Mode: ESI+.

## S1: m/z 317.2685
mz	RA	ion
217.195	100	C16H25+
235.206	77	C16H27O+
149.060	59
150.063	58
95.086	52	C7H11+
81.070	45	C6H9+
133.101	32	C10H13+
109.101	31	C8H13+
69.070	31	C5H9+
83.086	30	C6H11+
97.101	27	C7H13+
121.101	26	C9H13+
135.117	26	C10H15+
119.086	24	C9H11+
Result: Likely formula C18H36O4 ([M+H]+, ion C18H37O4+). Class: Fatty Acyls. Confidence 0.98. tR 246 s.

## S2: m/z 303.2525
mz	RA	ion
91.054	100	C7H7+
95.086	99	C7H11+
211.206	92	C14H27O+
81.070	74	C6H9+
203.180	71	C15H23+
109.101	55	C8H13+
212.237	53
221.190	50	C15H25O+
69.070	42	C5H9+
97.101	37	C7H13+
123.117	35	C9H15+
83.086	34	C6H11+
67.055	33	C5H7+
239.201	32	C15H27O2+
Result: Likely formula C17H34O4 ([M+H]+, ion C17H35O4+). Class: Fatty Acyls. Confidence 0.98. tR 248 s.

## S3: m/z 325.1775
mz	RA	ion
156.990	100	C2H6O6P+
213.052	39	C6H14O6P+
138.979	37	C2H4O5P+
98.984	18	H4O4P+
269.115	5	C10H22O6P+
143.107	4	C8H15O2+
57.070	4
149.060	4
110.984	3
214.056	3
95.086	3
81.070	2
157.993	2
Result: Likely formula C14H29O6P ([M+H]+, ion C14H30O6P+). Class: Organic phosphonic acids and derivatives. Confidence 0.90. tR 248 s.

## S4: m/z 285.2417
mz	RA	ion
95.086	100	C7H11+
81.070	81	C6H9+
251.200	73
211.206	64
57.070	58	C4H9+
109.101	55	C8H13+
71.086	48	C5H11+
203.180	39
69.070	39	C5H9+
67.055	37	C5H7+
127.112	35
155.143	31	C10H19O+
97.101	29	C7H13+
83.086	28	C6H11+
Result: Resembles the [M+H]+ spectrum of FA 18:1 (m/z 283.2632); the precursor differs by +O -CH2. (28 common, 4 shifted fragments) Likely C17H32O3, observed as [M+H]+. The link is tentative. tR 248 s.

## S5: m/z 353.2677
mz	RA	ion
95.086	100	C7H11+
81.070	95	C6H9+
89.060	94
57.070	88	C4H9+
109.101	81	C8H13+
169.122	75	C10H17O2+
71.086	58	C5H11+
67.055	58	C5H7+
353.269	53	C21H37O4+ (precursor)
279.231	47	C18H31O2+
183.138	40	C11H19O2+
123.117	38	C9H15+
195.123	31
133.086	30
Result: The ion is C21H37O4+. Confidence 1.00. tR 249 s.

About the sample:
Organism: Homo sapiens
Mass spectrometer: Q Exactive
Run details: time: day 5; extract: ethanol-water (9:1); material: oral cavity swab; method: C18 reverse phase, positive ESI, Q Exactive
Tags: SEED, untargeted metabolomics, fecal
Accession: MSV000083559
